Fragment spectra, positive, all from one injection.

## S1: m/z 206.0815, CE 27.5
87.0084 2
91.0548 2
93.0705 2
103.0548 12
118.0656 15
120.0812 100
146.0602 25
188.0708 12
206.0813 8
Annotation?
Ion formula C11H12NO3+; adduct and structure open.
Peak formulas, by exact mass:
m/z 103.0548 C8H7+
m/z 118.0656 C8H8N+ loss of C3H4O3
m/z 120.0812 C8H10N+ loss of C3H2O3
m/z 146.0602 C9H8NO+ loss of C2H4O2
m/z 188.0708 C11H10NO2+ loss of H2O
m/z 206.0813 C11H12NO3+ precursor
Chance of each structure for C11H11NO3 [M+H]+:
3-(2,3-dihydroindol-1-yl)-3-oxopropanoic acid, O=C(O)CC(=O)N1CCc2ccccc21 0.12
O=C(O)CC(=O)NC=Cc1ccccc1 (in silico) 0.03
none of these 0.85

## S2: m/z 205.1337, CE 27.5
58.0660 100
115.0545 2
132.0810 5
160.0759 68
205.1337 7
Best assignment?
C12H16N2O, seen as [M+H]+. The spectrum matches Bufotenine, C(CN(C)C)c1c[nH]c2ccc(O)cc12 (MSI level 2). Alternative with the same formula: Psilocin (CN(C)CCc1c[nH]c2cccc(O)c12).
Peak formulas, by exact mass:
m/z 58.0660 C3H8N+
m/z 115.0545 C9H7+ loss of C3H10N2O
m/z 132.0810 C9H10N+ loss of C3H7NO
m/z 160.0759 C10H10NO+ loss of C2H7N
m/z 205.1337 C12H17N2O+ precursor

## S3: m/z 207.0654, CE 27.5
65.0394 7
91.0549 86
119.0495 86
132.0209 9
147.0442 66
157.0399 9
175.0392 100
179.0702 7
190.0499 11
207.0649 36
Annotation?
Sinapic acid, C11H12O5, [M+H-H2O]+, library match (level 2). SMILES COc1cc(C=CC(=O)O)cc(OC)c1O.
Peak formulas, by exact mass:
m/z 65.0394 C5H5+
m/z 91.0549 C7H7+ benzyl/tropylium
m/z 119.0495 C8H7O+ loss of C3H4O3
m/z 147.0442 C9H7O2+ coumaroyl acylium
m/z 175.0392 C10H7O3+ loss of CH4O
m/z 179.0702 C10H11O3+ loss of CO
m/z 207.0649 C11H11O4+ precursor

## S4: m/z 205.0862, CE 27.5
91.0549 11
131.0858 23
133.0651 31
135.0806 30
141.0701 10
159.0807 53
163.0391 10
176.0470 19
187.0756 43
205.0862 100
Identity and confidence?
Ion formula C12H13O3+; adduct and structure open.
Peak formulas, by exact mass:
m/z 91.0549 C7H7+
m/z 131.0858 C10H11+ loss of C2H2O3
m/z 133.0651 C9H9O+ loss of C3H4O2
m/z 135.0806 C9H11O+ loss of C3H2O2
m/z 141.0701 C11H9+ loss of CH2O2 + H2O
m/z 159.0807 C11H11O+ loss of CH2O2
m/z 163.0391 C9H7O3+ loss of C3H6
m/z 176.0470 C10H8O3+•
m/z 187.0756 C12H11O2+ loss of H2O
m/z 205.0862 C12H13O3+ precursor

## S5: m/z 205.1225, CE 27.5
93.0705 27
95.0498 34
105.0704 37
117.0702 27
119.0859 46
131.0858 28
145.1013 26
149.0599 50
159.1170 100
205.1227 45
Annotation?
Ion formula C13H17O2+; adduct and structure open.
Peak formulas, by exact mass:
m/z 93.0705 C7H9+
m/z 95.0498 C6H7O+
m/z 105.0704 C8H9+
m/z 117.0702 C9H9+ loss of C4H8O2
m/z 119.0859 C9H11+ loss of C4H6O2
m/z 131.0858 C10H11+ loss of C3H6O2
m/z 145.1013 C11H13+ loss of C2H4O2
m/z 149.0599 C9H9O2+ loss of C4H8
m/z 159.1170 C12H15+ loss of CH2O2
m/z 205.1227 C13H17O2+ precursor

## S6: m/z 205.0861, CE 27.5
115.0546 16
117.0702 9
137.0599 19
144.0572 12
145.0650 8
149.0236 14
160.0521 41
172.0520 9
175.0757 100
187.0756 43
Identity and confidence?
Ion formula C12H13O3+; adduct and structure open.
Peak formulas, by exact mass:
m/z 115.0546 C9H7+ loss of C3H6O3
m/z 117.0702 C9H9+ loss of C3H4O3
m/z 137.0599 C8H9O2+ loss of C4H4O
m/z 144.0572 C10H8O+•
m/z 145.0650 C10H9O+ loss of C2H4O2
m/z 149.0236 C8H5O3+ loss of C4H8
m/z 160.0521 C10H8O2+•
m/z 175.0757 C11H11O2+ loss of CH2O
m/z 187.0756 C12H11O2+ loss of H2O

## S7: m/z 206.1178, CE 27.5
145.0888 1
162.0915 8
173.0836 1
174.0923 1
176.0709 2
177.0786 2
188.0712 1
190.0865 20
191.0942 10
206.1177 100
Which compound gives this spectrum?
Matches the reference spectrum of Dehydrosalsolidine. Formula C12H15NO2, ion [M+H]+, structure COc1cc2c(cc1OC)C(C)=NCC2.
Peak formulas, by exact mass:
m/z 162.0915 C10H12NO+ loss of C2H4O
m/z 174.0923 C11H12NO+ loss of CH4O
m/z 176.0709 C10H10NO2+ loss of C2H6
m/z 190.0865 C11H12NO2+ loss of CH4
m/z 191.0942 C11H13NO2+•
m/z 206.1177 C12H16NO2+ precursor

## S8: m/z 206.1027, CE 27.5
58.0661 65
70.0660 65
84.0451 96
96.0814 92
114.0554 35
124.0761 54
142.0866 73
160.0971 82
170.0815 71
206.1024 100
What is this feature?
Ion C8H16NO5+, likely [M+H]+ of C8H15NO5; structure open.
Peak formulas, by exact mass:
m/z 58.0661 C3H8N+
m/z 70.0660 C4H8N+
m/z 84.0451 C4H6NO+
m/z 96.0814 C6H10N+
m/z 114.0554 C5H8NO2+ loss of C3H8O3
m/z 124.0761 C7H10NO+ loss of CH6O4
m/z 142.0866 C7H12NO2+ loss of CH2O2 + H2O
m/z 160.0971 C7H14NO3+ loss of CH2O2
m/z 170.0815 C8H12NO3+ loss of 2 H2O
m/z 206.1024 C8H16NO5+ precursor

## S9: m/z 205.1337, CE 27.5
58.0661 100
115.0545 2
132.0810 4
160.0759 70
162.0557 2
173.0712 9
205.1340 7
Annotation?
Bufotenine, C12H16N2O, [M+H]+, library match (level 2). SMILES CN(C)CCc1c[nH]c2ccc(O)cc12 The spectrum does not separate it from Psilocin (CN(C)CCc1c[nH]c2cccc(O)c12).
Peak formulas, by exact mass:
m/z 58.0661 C3H8N+
m/z 115.0545 C9H7+ loss of C3H10N2O
m/z 132.0810 C9H10N+ loss of C3H7NO
m/z 160.0759 C10H10NO+ loss of C2H7N
m/z 205.1340 C12H17N2O+ precursor

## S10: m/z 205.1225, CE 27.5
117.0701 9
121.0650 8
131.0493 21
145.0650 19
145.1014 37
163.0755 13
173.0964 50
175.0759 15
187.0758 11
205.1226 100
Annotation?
Ion formula C13H17O2+; adduct and structure open.
Peak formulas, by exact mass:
m/z 117.0701 C9H9+ loss of C4H8O2
m/z 121.0650 C8H9O+ loss of C5H8O
m/z 131.0493 C9H7O+ loss of C4H10O
m/z 145.0650 C10H9O+ loss of C3H8O
m/z 145.1014 C11H13+ loss of C2H4O2
m/z 163.0755 C10H11O2+ loss of C3H6
m/z 173.0964 C12H13O+ loss of CH4O
m/z 175.0759 C11H11O2+ loss of C2H6
m/z 205.1226 C13H17O2+ precursor

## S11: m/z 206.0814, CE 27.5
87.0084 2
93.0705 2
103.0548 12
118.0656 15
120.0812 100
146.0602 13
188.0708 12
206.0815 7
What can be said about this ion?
Ion formula C11H12NO3+; adduct and structure open.
Peak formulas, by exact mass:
m/z 103.0548 C8H7+
m/z 118.0656 C8H8N+ loss of C3H4O3
m/z 120.0812 C8H10N+ loss of C3H2O3
m/z 146.0602 C9H8NO+ loss of C2H4O2
m/z 188.0708 C11H10NO2+ loss of H2O
m/z 206.0815 C11H12NO3+ precursor
Chance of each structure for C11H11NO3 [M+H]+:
3-(2,3-dihydroindol-1-yl)-3-oxopropanoic acid, O=C(O)CC(=O)N1CCc2ccccc21 0.12
O=C(O)CC(=O)NC=Cc1ccccc1 (in silico) 0.03
none of these 0.85

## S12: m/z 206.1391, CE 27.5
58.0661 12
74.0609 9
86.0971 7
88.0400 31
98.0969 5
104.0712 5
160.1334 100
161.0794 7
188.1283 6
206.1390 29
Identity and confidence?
Ion C9H20NO4+, likely [M+H]+ of C9H19NO4; structure open.
Peak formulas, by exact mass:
m/z 58.0661 C3H8N+
m/z 74.0609 C3H8NO+
m/z 86.0971 C5H12N+
m/z 88.0400 C3H6NO2+
m/z 98.0969 C6H12N+
m/z 104.0712 C4H10NO2+
m/z 160.1334 C8H18NO2+ loss of CH2O2
m/z 188.1283 C9H18NO3+ loss of H2O
m/z 206.1390 C9H20NO4+ precursor

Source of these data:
Organism listed for the study: Zanthoxylum armatum
Mass spectrometer: Q Exactive
Data set: Reference metabolome of Zanthoxylum armatum, several tissues, redundant spectra removed
